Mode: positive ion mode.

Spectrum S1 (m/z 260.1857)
TOP [over 50%]: 154.123 [C9H16NO+ (loss of C4H10O3)] 260.186 [C13H26NO4+ precursor] | HIGH [20 to 50%]: 112.076 [C6H10NO+ (loss of C7H16O3)] | MID [5 to 20%]: 99.044 [C5H7O2+ (loss of C8H19NO2)] 179.071 197.081 207.066 207.102 225.076 225.111 243.087 | LOW [up to 5%]: 83.049 84.045 86.097 [C5H12N+ (loss of C8H14O4)] 95.049 109.065 [C7H9O+ (loss of C6H17NO3)] 125.060 137.026 137.060 [C8H9O2+ (loss of C5H17NO2)] 151.075 157.134 161.096 163.075 165.055 165.091 179.106 181.086 183.066 183.102 242.139 242.176 [C13H24NO3+ (loss of H2O)] 243.123
Annotation: Ion formula C13H26NO4+; adduct and structure open. Confidence 0.91. RT = 1.5 min

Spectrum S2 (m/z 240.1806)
TOP [over 50%]: 195.123 [C8H19O5+ (loss of C2H7N)] | HIGH [20 to 50%]: 89.061 126.092 133.086 205.053 | MID [5 to 20%]: 103.039 [C4H7O3+ (loss of C6H19NO2)] 107.071 [C4H11O3+ (loss of C6H15NO2)] 123.081 141.091 [C8H13O2+ (loss of C2H13NO3)] 177.113 [C8H17O4+ (loss of C2H9NO)] 187.042 223.063 | LOW [up to 5%]: 95.087 125.060 151.097 [C6H15O4+ (loss of C4H11NO)] 222.113
Annotation: Ion formula C10H26NO5+; adduct and structure open. Confidence 0.91. RT = 1.5 min

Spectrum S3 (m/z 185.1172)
TOP [over 50%]: 95.086 [C7H11+ (loss of C3H6O3)] 123.080 125.060 | HIGH [20 to 50%]: 81.070 [C6H9+ (loss of C4H8O3)] 85.065 [C5H9O+ (loss of C5H8O2)] 97.065 [C6H9O+ (loss of C4H8O2)] 107.086 [C8H11+ (loss of C2H6O3)] 109.065 [C7H9O+ (loss of C3H8O2)] 167.107 | MID [5 to 20%]: 79.054 [C6H7+ (loss of C4H10O3)] 83.049 [C5H7O+ (loss of C5H10O2)] 93.070 [C7H9+ (loss of C3H8O3)] 95.049 [C6H7O+ (loss of C4H10O2)] 111.044 [C6H7O2+ (loss of C4H10O)] 111.080 [C7H11O+ (loss of C3H6O2)] 113.096 [C7H13O+ (loss of C3H4O2)] 121.065 121.101 125.096 131.086 [C10H11+ (loss of 3 H2O)] 139.075 [C8H11O2+ (loss of C2H6O)] 149.060 149.096 155.107 [C9H15O2+ (loss of CH2O)] 167.070 | LOW [up to 5%]: 85.029 [C4H5O2+ (loss of C6H12O)] 91.054 [C7H7+ (loss of C3H10O3)] 97.101 99.044 [C5H7O2+ (loss of C5H10O)] 105.070 107.049 127.075 139.112
Annotation: Ion formula C10H17O3+; adduct and structure open. Confidence 0.99. RT = 1.6 min

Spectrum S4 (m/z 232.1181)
TOP [over 50%]: 109.065 [C7H9O+ (loss of C3H9NO4)] 116.107 169.086 [C9H13O3+ (loss of CH5NO2)] 179.070 [C10H11O3+ (loss of 2 H2O + NH3)] 197.081 [C10H13O4+ (loss of H2O + NH3)] 215.092 [C10H15O5+ (loss of NH3)] | HIGH [20 to 50%]: 95.049 [C6H7O+ (loss of C4H11NO4)] 98.097 99.044 [C5H7O2+ (loss of C5H11NO3)] 137.060 [C8H9O2+ (loss of C2H9NO3)] 139.039 [C7H7O3+ (loss of C3H11NO2)] 151.076 [C9H11O2+ (loss of CH7NO3)] 155.070 [C8H11O3+ (loss of C2H7NO2)] 157.050 [C7H9O4+ (loss of C3H9NO)] | MID [5 to 20%]: 81.070 [C6H9+ (loss of C4H9NO5)] 97.028 [C5H5O2+ (loss of C5H13NO3)] 97.065 [C6H9O+ (loss of C4H9NO4)] 101.060 [C5H9O2+ (loss of C5H9NO3)] 107.086 [C8H11+ (loss of C2H7NO5)] 108.089 109.101 [C8H13+ (loss of C2H5NO5)] 110.105 111.044 [C6H7O2+ (loss of C4H11NO3)] 111.081 [C7H11O+ (loss of C3H7NO4)] 113.060 [C6H9O2+ (loss of C4H9NO3)] 123.081 125.060 127.075 141.055 [C7H9O3+ (loss of C3H9NO2)] 152.116 153.091 157.086 [C8H13O3+ (loss of C2H5NO2)] 179.106 214.144 214.180 232.116 [C10H18NO5+ precursor]
Annotation: Ion formula C10H18NO5+; adduct and structure open. Confidence 1.00. RT = 1.5 min

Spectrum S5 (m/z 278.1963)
TOP [over 50%]: 174.149 [C9H20NO2+ (loss of C4H8O3)] 260.186 [C13H26NO4+ (loss of H2O)] 278.197 [C13H28NO5+ precursor] | HIGH [20 to 50%]: 98.097 [C6H12N+ (loss of C7H16O5)] 154.123 156.138 [C9H18NO+ (loss of C4H10O4)] 225.076 243.087 | MID [5 to 20%]: 83.049 [C5H7O+ (loss of C8H21NO4)] 95.049 [C6H7O+ (loss of C7H21NO4)] 99.044 [C5H7O2+ (loss of C8H21NO3)] 103.039 [C4H7O3+ (loss of C9H21NO2)] 109.065 [C7H9O+ (loss of C6H19NO4)] 112.076 [C6H10NO+ (loss of C7H18O4)] 113.060 [C6H9O2+ (loss of C7H19NO3)] 114.091 [C6H12NO+ (loss of C7H16O4)] 116.107 [C6H14NO+ (loss of C7H14O4)] 137.060 [C8H9O2+ (loss of C5H19NO3)] 151.075 [C9H11O2+ (loss of C4H17NO3)] 155.070 165.055 165.091 169.086 172.133 [C9H18NO2+ (loss of C4H10O3)] 179.070 181.086 183.065 192.160 [C9H22NO3+ (loss of C4H6O2)] 197.081 207.066 207.102 215.091 216.159 [C11H22NO3+ (loss of C2H6O2)] 225.112 233.084 236.150 [C10H22NO5+ (loss of C3H6)]
Annotation: Ion formula probably C13H28NO5+. Confidence 0.51. RT = 1.4 min

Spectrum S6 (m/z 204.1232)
TOP [over 50%]: 141.091 [C8H13O2+ (loss of CH5NO2)] 169.086 [C9H13O3+ (loss of H2O + NH3)] | HIGH [20 to 50%]: 81.070 [C6H9+ (loss of C3H9NO4)] 109.065 127.075 187.097 [C9H15O4+ (loss of NH3)] | MID [5 to 20%]: 95.086 99.080 123.080 151.075 [C9H11O2+ (loss of 2 H2O + NH3)] | LOW [up to 5%]: 97.065 111.044 [C6H7O2+ (loss of C3H11NO2)]
Annotation: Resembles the [M+NH4]+ spectrum of gamma-Octanolactone (CCCCC1CCC(=O)O1, m/z 160.1332); the precursor differs by +CO2. 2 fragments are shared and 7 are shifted. So [M+NH4]+ of C9H14O4. Likely change: a carboxyl group added. The link is tentative. RT = 1.6 min

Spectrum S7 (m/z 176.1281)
TOP [over 50%]: 116.107 [C6H14NO+ (loss of C2H4O2)] 158.118 [C8H16NO2+ (loss of H2O)] | HIGH [20 to 50%]: 98.097 [C6H12N+ (loss of C2H6O3)] 134.118 [C6H16NO2+ (loss of C2H2O)] | MID [5 to 20%]: 101.060 [C5H9O2+ (loss of C3H9NO)] 141.055 | LOW [up to 5%]: 98.068 112.084 116.079 140.079 140.107 [C8H14NO+ (loss of 2 H2O)] 176.128 [C8H18NO3+ precursor]
Annotation: Likely formula C8H17NO3 ([M+H]+, ion C8H18NO3+). Confidence 0.98. RT = 1.4 min.
Possible structures for C8H17NO3 [M+H]+ (probability): N,N-bis(2-hydroxypropyl)acetamide, CC(=O)N(CC(C)O)CC(C)O, p=0.12 | something else, p=0.88

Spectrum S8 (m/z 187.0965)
TOP [over 50%]: 81.070 [C6H9+ (loss of C3H6O4)] 109.065 [C7H9O+ (loss of C2H6O3)] 141.091 [C8H13O2+ (loss of CH2O2)] | HIGH [20 to 50%]: 95.086 [C7H11+ (loss of C2H4O4)] 99.081 [C6H11O+ (loss of C3H4O3)] 123.044 [C7H7O2+ (loss of C2H8O2)] 123.081 127.075 151.076 [C9H11O2+ (loss of 2 H2O)] 169.086 [C9H13O3+ (loss of H2O)] | MID [5 to 20%]: 79.054 [C6H7+ (loss of C3H8O4)] 85.065 [C5H9O+ (loss of C4H6O3)] 95.049 [C6H7O+ (loss of C3H8O3)] 97.065 [C6H9O+ (loss of C3H6O3)] 99.044 [C5H7O2+ (loss of C4H8O2)] 104.071 111.044 [C6H7O2+ (loss of C3H8O2)] 125.060 141.055 [C7H9O3+ (loss of C2H6O)] 151.039 169.050 187.095 [C9H15O4+ precursor] | LOW [up to 5%]: 83.049 85.029 [C4H5O2+ (loss of C5H10O2)] 101.060 105.069 107.086 [C8H11+ (loss of CH4O4)] 113.060 [C6H9O2+ (loss of C3H6O2)] 113.096 127.039 [C6H7O3+ (loss of C3H8O)] 129.055
Annotation: Ion formula C9H15O4+; adduct and structure open. Confidence 1.00. RT = 1.5 min

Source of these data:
Source given for the study: environmental samples
Acquired on: Q Exactive
Study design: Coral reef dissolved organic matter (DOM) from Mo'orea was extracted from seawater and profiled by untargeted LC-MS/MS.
Material: seawater DOM (PPL extract)
Setting: coral reef, Mo'orea
Method: Q Exactive LC-MS/MS, PPL extract
Study: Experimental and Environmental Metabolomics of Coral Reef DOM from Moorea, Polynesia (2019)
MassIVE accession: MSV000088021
